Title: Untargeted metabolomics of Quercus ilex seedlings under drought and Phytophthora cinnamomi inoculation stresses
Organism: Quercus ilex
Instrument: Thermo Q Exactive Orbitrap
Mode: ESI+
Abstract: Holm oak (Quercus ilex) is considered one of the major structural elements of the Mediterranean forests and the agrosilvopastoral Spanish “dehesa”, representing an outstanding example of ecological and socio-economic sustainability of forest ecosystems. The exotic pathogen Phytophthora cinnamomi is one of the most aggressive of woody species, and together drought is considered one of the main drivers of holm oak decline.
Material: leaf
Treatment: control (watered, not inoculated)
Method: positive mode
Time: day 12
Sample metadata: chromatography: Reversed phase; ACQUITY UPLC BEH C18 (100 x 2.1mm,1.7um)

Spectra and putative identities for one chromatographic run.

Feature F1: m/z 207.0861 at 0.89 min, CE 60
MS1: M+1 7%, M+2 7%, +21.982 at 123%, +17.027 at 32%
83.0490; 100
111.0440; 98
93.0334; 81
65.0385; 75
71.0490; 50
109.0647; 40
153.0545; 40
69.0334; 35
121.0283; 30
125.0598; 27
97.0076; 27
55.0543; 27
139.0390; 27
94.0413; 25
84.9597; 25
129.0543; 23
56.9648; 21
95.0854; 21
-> C8H15O6+; most likely C8H14O6 as [M+H]+. No structure assigned. Class: Organooxygen compounds.
Chance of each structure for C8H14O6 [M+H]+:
- COC(=O)C1(O)CC(O)C(O)C(O)C1, p=0.40
- 1,3,4-trihydroxy-5-methoxycyclohexane-1-carboxylic acid, COC1CC(O)(C(=O)O)CC(O)C1O, p=0.11
- not listed, p=0.49
Peaks:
- 153.0545 C8H9O3+ loss of 3 H2O
- 139.0390 C7H7O3+ loss of CH8O3
- 129.0543 C6H9O3+ loss of C2H6O3
- 125.0598 C7H9O2+ loss of CH6O4
- 121.0283 C7H5O2+ loss of CH10O4
- 111.0440 C6H7O2+ loss of C2H8O4
- 109.0647 C7H9O+ loss of CH6O5
- 95.0854 C7H11+
- 94.0413 C6H6O+•
- 93.0334 C6H5O+
- 83.0490 C5H7O+
- 71.0490 C4H7O+
- 69.0334 C4H5O+
- 65.0385 C5H5+
- 55.0543 C4H7+

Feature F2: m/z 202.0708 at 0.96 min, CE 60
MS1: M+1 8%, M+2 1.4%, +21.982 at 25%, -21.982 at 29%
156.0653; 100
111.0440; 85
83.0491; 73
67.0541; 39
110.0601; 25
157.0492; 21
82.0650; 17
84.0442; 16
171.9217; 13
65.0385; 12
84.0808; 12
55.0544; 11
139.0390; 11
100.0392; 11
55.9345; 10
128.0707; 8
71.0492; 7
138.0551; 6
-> The ion is C8H12NO5+.
Peaks:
- 157.0492 C7H9O4+ loss of CH3NO
- 156.0653 C7H10NO3+ loss of CH2O2
- 139.0390 C7H7O3+ loss of CH5NO2
- 138.0551 C7H8NO2+ loss of CH2O2 + H2O
- 128.0707 C6H10NO2+ loss of C2H2O3
- 111.0440 C6H7O2+ loss of C2H5NO3
- 110.0601 C6H8NO+ loss of C2H4O4
- 100.0392 C4H6NO2+
- 84.0808 C5H10N+
- 84.0442 C4H6NO+
- 83.0491 C5H7O+
- 82.0650 C5H8N+
- 71.0492 C4H7O+
- 67.0541 C5H7+
- 65.0385 C5H5+
- 55.0544 C4H7+

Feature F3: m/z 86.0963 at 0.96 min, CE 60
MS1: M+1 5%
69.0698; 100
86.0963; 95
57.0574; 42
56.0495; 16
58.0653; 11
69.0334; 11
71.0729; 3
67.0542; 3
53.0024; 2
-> The ion is C5H12N+. May be an in-source fragment.
Peaks:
- 86.0963 C5H12N+ (precursor)
- 69.0698 C5H9+ loss of NH3
- 58.0653 C3H8N+ loss of C2H4
- 56.0495 C3H6N+ loss of C2H6

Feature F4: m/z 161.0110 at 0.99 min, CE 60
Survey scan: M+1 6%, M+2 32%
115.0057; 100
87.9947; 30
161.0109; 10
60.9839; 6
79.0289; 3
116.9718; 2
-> The ion is C5H6ClN2O2+.
Peaks:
- 161.0109 C5H6ClN2O2+ (precursor)
- 115.0057 C4H4ClN2+ loss of CH2O2
- 87.9947 C3H3ClN+ loss of C2H3NO2
- 60.9839 C2H2Cl+

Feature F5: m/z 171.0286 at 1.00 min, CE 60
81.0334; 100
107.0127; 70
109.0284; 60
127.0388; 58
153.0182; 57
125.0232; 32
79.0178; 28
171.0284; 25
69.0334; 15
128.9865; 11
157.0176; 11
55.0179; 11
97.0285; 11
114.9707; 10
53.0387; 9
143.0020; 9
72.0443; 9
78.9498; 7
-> [M+H]+ of C7H6O5. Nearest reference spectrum Gallic acid, O=C(O)c1cc(O)c(O)c(O)c1; the fit is partial, so an isomer is as likely. Class: Benzenoids / Benzene and substituted derivatives.
Peaks:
- 171.0284 C7H7O5+ (precursor)
- 153.0182 C7H5O4+ loss of H2O
- 127.0388 C6H7O3+ loss of CO2
- 125.0232 C6H5O3+ loss of CH2O2
- 109.0284 C6H5O2+ loss of CH2O3
- 97.0285 C5H5O2+ loss of C2H2O3
- 81.0334 C5H5O+ loss of C2H2O4
- 79.0178 C5H3O+ loss of C2H4O4
- 69.0334 C4H5O+
- 55.0179 C3H3O+
- 53.0387 C4H5+

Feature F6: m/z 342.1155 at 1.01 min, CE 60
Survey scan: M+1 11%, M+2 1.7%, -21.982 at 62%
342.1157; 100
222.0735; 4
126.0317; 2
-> The ion is C13H21NNaO8+. Another ion of the same compound would help confirm this.
Peaks:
- 342.1157 C13H21NNaO8+ (precursor)
- 222.0735 C9H13NNaO4+

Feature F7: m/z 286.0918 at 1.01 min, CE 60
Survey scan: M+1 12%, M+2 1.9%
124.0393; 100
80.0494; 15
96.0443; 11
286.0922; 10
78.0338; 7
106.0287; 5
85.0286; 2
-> The ion is C12H16NO7+. Class: Pyridines and derivatives.
Peaks:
- 286.0922 C12H16NO7+ (precursor)
- 124.0393 C6H6NO2+
- 106.0287 C6H4NO+
- 96.0443 C5H6NO+
- 80.0494 C5H6N+
- 78.0338 C5H4N+

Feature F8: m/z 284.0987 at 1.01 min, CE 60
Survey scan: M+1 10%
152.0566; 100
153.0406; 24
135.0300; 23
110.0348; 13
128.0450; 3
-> C10H14N5O5+; most likely C10H13N5O5 as [M+H]+. No structure assigned. Class: Purine nucleosides.
Chance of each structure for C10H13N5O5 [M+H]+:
- Guanosine, Nc1nc2c(ncn2C2OC(CO)C(O)C2O)c(=O)[nH]1, p=0.43
- not listed, p=0.57
Peaks:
- 153.0406 C5H5N4O2+
- 152.0566 C5H6N5O+
- 135.0300 C5H3N4O+
- 110.0348 C4H4N3O+

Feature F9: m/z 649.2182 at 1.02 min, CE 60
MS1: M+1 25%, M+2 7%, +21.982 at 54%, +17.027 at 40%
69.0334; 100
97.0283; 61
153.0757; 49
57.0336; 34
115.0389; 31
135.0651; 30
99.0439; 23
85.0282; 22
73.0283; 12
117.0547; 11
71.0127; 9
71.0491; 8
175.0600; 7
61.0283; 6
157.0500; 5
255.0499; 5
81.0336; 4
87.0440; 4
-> Tentative composition C24H41O20+.
Peaks:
- 255.0499 C11H11O7+
- 175.0600 C7H11O5+
- 157.0500 C7H9O4+
- 153.0757 C5H13O5+
- 135.0651 C5H11O4+
- 117.0547 C5H9O3+
- 115.0389 C5H7O3+
- 99.0439 C5H7O2+
- 97.0283 C5H5O2+
- 87.0440 C4H7O2+
- 85.0282 C4H5O2+
- 81.0336 C5H5O+
- 73.0283 C3H5O2+
- 71.0491 C4H7O+
- 71.0127 C3H3O2+
- 69.0334 C4H5O+
- 61.0283 C2H5O2+
- 57.0336 C3H5O+

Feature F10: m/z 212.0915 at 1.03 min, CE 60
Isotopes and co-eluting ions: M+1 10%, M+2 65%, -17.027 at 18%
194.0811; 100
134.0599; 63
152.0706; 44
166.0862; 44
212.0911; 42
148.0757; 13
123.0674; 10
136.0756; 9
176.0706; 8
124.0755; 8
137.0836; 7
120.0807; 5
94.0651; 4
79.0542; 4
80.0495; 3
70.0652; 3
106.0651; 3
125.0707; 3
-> C10H14NO4+; most likely C10H13NO4 as [M+H]+. No structure assigned.
Chance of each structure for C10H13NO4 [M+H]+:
- Cc1ncc(CCC(=O)O)c(CO)c1O, p=0.33
- Cc1ncc(CO)c(CCC(=O)O)c1O, p=0.07
- not listed, p=0.60
Peaks:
- 212.0911 C10H14NO4+ (precursor)
- 194.0811 C10H12NO3+ loss of H2O
- 176.0706 C10H10NO2+ loss of 2 H2O
- 166.0862 C9H12NO2+ loss of CH2O2
- 152.0706 C8H10NO2+ loss of C2H4O2
- 148.0757 C9H10NO+ loss of CH2O2 + H2O
- 136.0756 C8H10NO+ loss of C2H4O3
- 134.0599 C8H8NO+ loss of C2H6O3
- 124.0755 C7H10NO+ loss of C3H4O3
- 120.0807 C8H10N+ loss of C2H4O4
- 94.0651 C6H8N+
- 79.0542 C6H7+

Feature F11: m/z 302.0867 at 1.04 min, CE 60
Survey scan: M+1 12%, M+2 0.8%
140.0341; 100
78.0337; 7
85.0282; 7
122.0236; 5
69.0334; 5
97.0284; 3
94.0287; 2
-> The ion is C12H16NO8+.
Peaks:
- 140.0341 C6H6NO3+
- 122.0236 C6H4NO2+
- 85.0282 C4H5O2+
- 78.0337 C5H4N+
- 69.0334 C4H5O+

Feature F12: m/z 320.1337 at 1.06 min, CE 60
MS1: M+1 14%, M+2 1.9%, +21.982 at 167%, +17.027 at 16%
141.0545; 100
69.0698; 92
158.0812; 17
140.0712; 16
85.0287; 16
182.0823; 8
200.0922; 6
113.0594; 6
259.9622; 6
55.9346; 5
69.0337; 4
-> The ion is C13H22NO8+.
Peaks:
- 200.0922 C9H14NO4+
- 158.0812 C7H12NO3+
- 141.0545 C7H9O3+
- 140.0712 C7H10NO2+
- 113.0594 C6H9O2+
- 85.0287 C4H5O2+
- 69.0698 C5H9+

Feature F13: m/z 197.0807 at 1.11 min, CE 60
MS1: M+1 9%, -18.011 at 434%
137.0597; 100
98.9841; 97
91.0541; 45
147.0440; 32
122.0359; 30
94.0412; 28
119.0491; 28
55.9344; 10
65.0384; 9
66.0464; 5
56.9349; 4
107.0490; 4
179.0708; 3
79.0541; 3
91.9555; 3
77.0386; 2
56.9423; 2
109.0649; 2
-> The ion is C10H13O4+.
Chance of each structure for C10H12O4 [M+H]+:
- 4-[(E)-2-hydroxyethenyl]-2,6-dimethoxyphenol, COc1cc(C=CO)cc(OC)c1O, p=0.12
- COC=Cc1cc(O)c(O)c(OC)c1 (in silico), p=0.03
- not listed, p=0.85
Peaks:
- 147.0440 C9H7O2+ loss of CH6O2
- 137.0597 C8H9O2+ loss of C2H4O2
- 122.0359 C7H6O2+•
- 119.0491 C8H7O+ loss of C2H6O3
- 94.0412 C6H6O+•
- 91.0541 C7H7+
- 65.0384 C5H5+

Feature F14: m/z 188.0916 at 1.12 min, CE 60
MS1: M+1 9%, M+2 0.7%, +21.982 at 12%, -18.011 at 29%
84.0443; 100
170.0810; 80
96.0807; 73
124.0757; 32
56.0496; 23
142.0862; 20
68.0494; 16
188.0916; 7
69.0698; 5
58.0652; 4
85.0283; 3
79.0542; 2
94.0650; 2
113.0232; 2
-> C8H14NO4+; most likely C8H13NO4 as [M+H]+. No structure assigned. Class: Carboxylic acids and derivatives.
Chance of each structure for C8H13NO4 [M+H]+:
- 2-(cyclopropylamino)pentanedioic acid, O=C(O)CCC(NC1CC1)C(=O)O, p=0.12
- 2-(prop-2-enylamino)pentanedioic acid, C=CCNC(CCC(=O)O)C(=O)O, p=0.08
- 1-(2-hydroxypropyl)-5-oxopyrrolidine-2-carboxylic acid, CC(O)CN1C(=O)CCC1C(=O)O, p=0.05
- not listed, p=0.75
Peaks:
- 188.0916 C8H14NO4+ (precursor)
- 170.0810 C8H12NO3+ loss of H2O
- 142.0862 C7H12NO2+ loss of CH2O2
- 124.0757 C7H10NO+ loss of CH2O2 + H2O
- 96.0807 C6H10N+ loss of C2H4O4
- 84.0443 C4H6NO+
- 69.0698 C5H9+
- 68.0494 C4H6N+
- 58.0652 C3H8N+
- 56.0496 C3H6N+

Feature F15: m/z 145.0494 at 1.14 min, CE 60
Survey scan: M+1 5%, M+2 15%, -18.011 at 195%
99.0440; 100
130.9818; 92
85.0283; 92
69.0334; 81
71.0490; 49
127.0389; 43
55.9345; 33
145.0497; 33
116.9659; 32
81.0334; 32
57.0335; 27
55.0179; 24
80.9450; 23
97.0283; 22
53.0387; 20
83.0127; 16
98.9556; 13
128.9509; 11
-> The ion is C6H9O4+.
Peaks:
- 145.0497 C6H9O4+ (precursor)
- 127.0389 C6H7O3+ loss of H2O
- 99.0440 C5H7O2+ loss of CH2O2
- 97.0283 C5H5O2+ loss of CH4O2
- 85.0283 C4H5O2+ loss of C2H4O2
- 83.0127 C4H3O2+ loss of C2H6O2
- 81.0334 C5H5O+ loss of CH2O2 + H2O
- 71.0490 C4H7O+ loss of C2H2O3
- 69.0334 C4H5O+ loss of C2H4O3
- 57.0335 C3H5O+ loss of C3H4O3
- 55.0179 C3H3O+ loss of C3H6O3
- 53.0387 C4H5+ loss of C2H4O4

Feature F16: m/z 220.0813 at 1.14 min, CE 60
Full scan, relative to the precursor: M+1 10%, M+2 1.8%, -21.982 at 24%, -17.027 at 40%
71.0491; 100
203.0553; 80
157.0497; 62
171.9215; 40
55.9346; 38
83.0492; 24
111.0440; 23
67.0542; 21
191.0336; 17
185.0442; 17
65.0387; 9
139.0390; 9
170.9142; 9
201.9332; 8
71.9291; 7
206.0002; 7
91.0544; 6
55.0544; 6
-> C8H14NO6+; most likely C8H10O6 as [M+NH4]+. No structure assigned.
Peaks:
- 203.0553 C8H11O6+ loss of NH3
- 185.0442 C8H9O5+ loss of H2O + NH3
- 157.0497 C7H9O4+ loss of CH5NO2
- 139.0390 C7H7O3+ loss of CH7NO3
- 111.0440 C6H7O2+
- 91.0544 C7H7+
- 83.0492 C5H7O+
- 71.0491 C4H7O+
- 67.0542 C5H7+
- 65.0387 C5H5+
- 55.0544 C4H7+

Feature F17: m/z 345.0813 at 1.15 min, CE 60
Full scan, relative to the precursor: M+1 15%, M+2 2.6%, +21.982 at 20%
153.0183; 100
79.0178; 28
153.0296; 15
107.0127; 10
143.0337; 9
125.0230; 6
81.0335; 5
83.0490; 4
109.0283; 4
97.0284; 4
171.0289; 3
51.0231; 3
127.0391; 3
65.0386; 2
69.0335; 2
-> The ion is C14H17O10+. Class: Organooxygen compounds.
Peaks:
- 153.0183 C7H5O4+
- 143.0337 C6H7O4+
- 125.0230 C6H5O3+
- 109.0283 C6H5O2+
- 83.0490 C5H7O+
- 81.0335 C5H5O+
- 79.0178 C5H3O+

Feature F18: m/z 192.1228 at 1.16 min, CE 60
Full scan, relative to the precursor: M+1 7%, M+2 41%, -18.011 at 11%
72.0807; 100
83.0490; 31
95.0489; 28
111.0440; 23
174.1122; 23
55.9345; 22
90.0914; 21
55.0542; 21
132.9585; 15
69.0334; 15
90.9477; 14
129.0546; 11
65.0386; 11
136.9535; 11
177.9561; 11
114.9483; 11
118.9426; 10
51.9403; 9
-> The ion is C8H18NO4+.
Peaks:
- 174.1122 C8H16NO3+ loss of H2O
- 129.0546 C6H9O3+ loss of C2H9NO
- 111.0440 C6H7O2+ loss of C2H11NO2
- 95.0489 C6H7O+ loss of C2H11NO3
- 90.0914 C4H12NO+
- 83.0490 C5H7O+
- 72.0807 C4H10N+
- 69.0334 C4H5O+
- 65.0386 C5H5+
- 55.0542 C4H7+

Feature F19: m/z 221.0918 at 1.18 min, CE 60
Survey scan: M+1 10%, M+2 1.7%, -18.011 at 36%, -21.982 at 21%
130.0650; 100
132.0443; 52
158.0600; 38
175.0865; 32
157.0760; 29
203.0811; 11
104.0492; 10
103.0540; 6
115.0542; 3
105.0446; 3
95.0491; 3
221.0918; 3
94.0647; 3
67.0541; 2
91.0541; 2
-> C11H13N2O3+; most likely C11H12N2O3 as [M+H]+. No structure assigned. Class: Indoles and derivatives.
Chance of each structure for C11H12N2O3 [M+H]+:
- Oxindolylalanine, NC(CC1C(=O)Nc2ccccc21)C(=O)O, p=0.39
- 2-amino-3-(3-hydroxyindol-3-yl)propanoic acid, NC(CC1(O)C=Nc2ccccc21)C(=O)O, p=0.05
- 2-(3-amino-2-oxo-3,4-dihydro-1H-quinolin-4-yl)acetic acid, NC1C(=O)Nc2ccccc2C1CC(=O)O, p=0.04
- NC1CC2(O)C(O)c3ccccc3N2C1=O (in silico), p=0.03
- not listed, p=0.49
Peaks:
- 221.0918 C11H13N2O3+ (precursor)
- 203.0811 C11H11N2O2+ loss of H2O
- 175.0865 C10H11N2O+ loss of CH2O2
- 158.0600 C10H8NO+ loss of CH5NO2
- 157.0760 C10H9N2+ loss of CH2O2 + H2O
- 132.0443 C8H6NO+ loss of C3H7NO2
- 130.0650 C9H8N+ loss of C2H5NO3
- 104.0492 C7H6N+
- 103.0540 C8H7+

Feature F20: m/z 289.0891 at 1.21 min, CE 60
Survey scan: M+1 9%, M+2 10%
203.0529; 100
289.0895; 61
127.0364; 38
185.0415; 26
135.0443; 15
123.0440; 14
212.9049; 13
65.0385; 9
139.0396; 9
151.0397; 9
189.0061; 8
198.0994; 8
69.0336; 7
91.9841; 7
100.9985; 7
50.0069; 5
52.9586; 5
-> C10H18NaO8+; most likely C10H18O8 as [M+Na]+. No structure assigned.
Chance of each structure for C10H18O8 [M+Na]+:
- CC(C)(OC1OC(CO)C(O)C(O)C1O)C(=O)O, p=0.46
- not listed, p=0.54
Peaks:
- 289.0895 C10H18NaO8+ (precursor)
- 203.0529 C6H12NaO6+ loss of C4H6O2
- 185.0415 C6H10NaO5+
- 151.0397 C8H7O3+
- 139.0396 C7H7O3+
- 135.0443 C8H7O2+
- 127.0364 C4H8NaO3+
- 123.0440 C7H7O2+
- 69.0336 C4H5O+
- 65.0385 C5H5+

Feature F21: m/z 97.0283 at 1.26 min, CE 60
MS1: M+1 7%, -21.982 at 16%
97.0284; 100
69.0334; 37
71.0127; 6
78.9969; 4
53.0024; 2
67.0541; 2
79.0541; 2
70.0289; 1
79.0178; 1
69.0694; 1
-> The ion is C5H5O2+.
Peaks:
- 97.0284 C5H5O2+ (precursor)
- 71.0127 C3H3O2+ loss of C2H2
- 69.0334 C4H5O+ loss of CO
- 53.0024 C3HO+ loss of C2H4O

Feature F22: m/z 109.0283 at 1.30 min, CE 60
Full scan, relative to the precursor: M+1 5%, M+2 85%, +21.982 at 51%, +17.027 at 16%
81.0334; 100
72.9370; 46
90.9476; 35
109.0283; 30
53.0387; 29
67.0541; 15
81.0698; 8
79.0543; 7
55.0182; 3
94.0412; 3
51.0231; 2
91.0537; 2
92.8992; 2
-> The ion is C6H5O2+.
Chance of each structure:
- 5-Hydroxymethyl-2-furancarboxaldehyde, O=Cc1ccc(CO)o1 as [M+H-H2O]+, p=0.09
- pyrylium-3-carbaldehyde, O=Cc1ccc[o+]c1 as [M]+, p=0.04
- 1,4-benzoquinone, O=C1C=CC(=O)C=C1 as [M+H]+, p=0.04
- 4-oxohexa-2,5-dienoic acid, C=CC(=O)C=CC(=O)O as [M+H-H2O]+, p=0.04
- not listed, p=0.79
Peaks:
- 109.0283 C6H5O2+ (precursor)
- 81.0334 C5H5O+ loss of CO
- 53.0387 C4H5+ loss of C2O2

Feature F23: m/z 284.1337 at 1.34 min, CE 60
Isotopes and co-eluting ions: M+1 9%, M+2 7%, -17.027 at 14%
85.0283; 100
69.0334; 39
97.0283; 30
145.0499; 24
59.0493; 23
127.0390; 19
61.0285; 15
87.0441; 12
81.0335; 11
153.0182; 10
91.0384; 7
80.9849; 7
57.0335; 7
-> The ion is C10H22NO8+.
Peaks:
- 153.0182 C7H5O4+
- 145.0499 C6H9O4+
- 127.0390 C6H7O3+
- 97.0283 C5H5O2+
- 91.0384 C3H7O3+
- 87.0441 C4H7O2+
- 85.0283 C4H5O2+
- 81.0335 C5H5O+
- 69.0334 C4H5O+
- 61.0285 C2H5O2+
- 59.0493 C3H7O+
- 57.0335 C3H5O+

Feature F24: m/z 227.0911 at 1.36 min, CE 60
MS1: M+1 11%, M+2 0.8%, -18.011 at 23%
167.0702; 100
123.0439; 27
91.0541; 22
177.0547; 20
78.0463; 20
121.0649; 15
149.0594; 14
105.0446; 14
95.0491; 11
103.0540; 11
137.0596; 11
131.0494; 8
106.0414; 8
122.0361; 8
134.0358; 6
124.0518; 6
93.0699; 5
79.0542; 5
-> C11H15O5+; most likely C11H14O5 as [M+H]+. No structure assigned.
Peaks:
- 177.0547 C10H9O3+ loss of CH6O2
- 167.0702 C9H11O3+ loss of C2H4O2
- 149.0594 C9H9O2+ loss of C2H6O3
- 137.0596 C8H9O2+ loss of C3H6O3
- 131.0494 C9H7O+ loss of C2H8O4
- 123.0439 C7H7O2+
- 121.0649 C8H9O+
- 103.0540 C8H7+
- 95.0491 C6H7O+
- 93.0699 C7H9+
- 91.0541 C7H7+
- 79.0542 C6H7+
- 78.0463 C6H6+•

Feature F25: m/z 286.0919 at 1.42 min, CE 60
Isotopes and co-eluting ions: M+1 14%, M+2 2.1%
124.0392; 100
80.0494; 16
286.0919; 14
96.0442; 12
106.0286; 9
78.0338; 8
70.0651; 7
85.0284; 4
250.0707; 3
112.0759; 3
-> The ion is C12H16NO7+.
Chance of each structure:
- Buchananine, O=C(OCC1OC(O)C(O)C(O)C1O)c1cccnc1 as [M+H]+, p=0.25
- O=CC(O)C(O)C(O)C(O)COC(=O)c1ccncc1 as [M+H]+, p=0.06
- O=CC(O)C(O)C(O)C(O)COC(=O)c1cccnc1 as [M+H]+, p=0.05
- N-Glucosylnicotinate, O=C(O)c1ccc[n+](C2OC(CO)C(O)C(O)C2O)c1 as [M]+, p=0.03
- not listed, p=0.61
Peaks:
- 286.0919 C12H16NO7+ (precursor)
- 124.0392 C6H6NO2+
- 106.0286 C6H4NO+
- 96.0442 C5H6NO+
- 85.0284 C4H5O2+
- 80.0494 C5H6N+
- 78.0338 C5H4N+
- 70.0651 C4H8N+

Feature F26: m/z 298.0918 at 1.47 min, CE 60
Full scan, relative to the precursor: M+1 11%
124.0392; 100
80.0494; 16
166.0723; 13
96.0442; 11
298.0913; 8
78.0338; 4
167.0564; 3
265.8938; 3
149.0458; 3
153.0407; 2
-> C13H16NO7+; most likely C13H15NO7 as [M+H]+. No structure assigned.
Chance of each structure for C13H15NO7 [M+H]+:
- O=C(OC1CC(O)(C(=O)O)CC(O)C1O)c1cccnc1 (in silico), p=0.14
- not listed, p=0.86
Peaks:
- 298.0913 C13H16NO7+ (precursor)
- 124.0392 C6H6NO2+
- 96.0442 C5H6NO+
- 80.0494 C5H6N+

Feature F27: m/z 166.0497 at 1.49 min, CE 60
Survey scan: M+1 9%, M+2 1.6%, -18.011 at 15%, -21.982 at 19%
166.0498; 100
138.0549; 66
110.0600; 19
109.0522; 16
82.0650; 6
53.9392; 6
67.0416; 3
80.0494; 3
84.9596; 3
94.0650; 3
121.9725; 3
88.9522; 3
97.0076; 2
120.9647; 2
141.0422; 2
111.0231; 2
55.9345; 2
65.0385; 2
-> C8H8NO3+; most likely C8H7NO3 as [M+H]+. No structure assigned.
Peaks:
- 166.0498 C8H8NO3+ (precursor)
- 138.0549 C7H8NO2+ loss of CO
- 110.0600 C6H8NO+ loss of C2O2
- 109.0522 C6H7NO+•
- 94.0650 C6H8N+ loss of C2O3
- 82.0650 C5H8N+ loss of C3O3
- 80.0494 C5H6N+ loss of C3H2O3

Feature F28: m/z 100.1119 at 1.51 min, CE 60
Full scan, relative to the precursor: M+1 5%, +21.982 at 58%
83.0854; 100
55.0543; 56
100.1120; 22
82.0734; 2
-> The ion is C6H14N+.
Peaks:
- 100.1120 C6H14N+ (precursor)
- 83.0854 C6H11+ loss of NH3
- 55.0543 C4H7+ loss of C2H7N

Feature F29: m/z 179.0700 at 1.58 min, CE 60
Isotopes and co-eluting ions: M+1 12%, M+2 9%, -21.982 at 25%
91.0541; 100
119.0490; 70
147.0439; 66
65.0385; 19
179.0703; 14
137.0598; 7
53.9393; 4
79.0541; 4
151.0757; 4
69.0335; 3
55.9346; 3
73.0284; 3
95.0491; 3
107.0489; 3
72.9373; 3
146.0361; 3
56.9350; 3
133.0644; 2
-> The ion is C10H11O3+.
Peaks:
- 179.0703 C10H11O3+ (precursor)
- 147.0439 C9H7O2+ loss of CH4O
- 137.0598 C8H9O2+ loss of C2H2O
- 119.0490 C8H7O+ loss of C2H4O2
- 91.0541 C7H7+ loss of C3H4O3
- 79.0541 C6H7+
- 65.0385 C5H5+
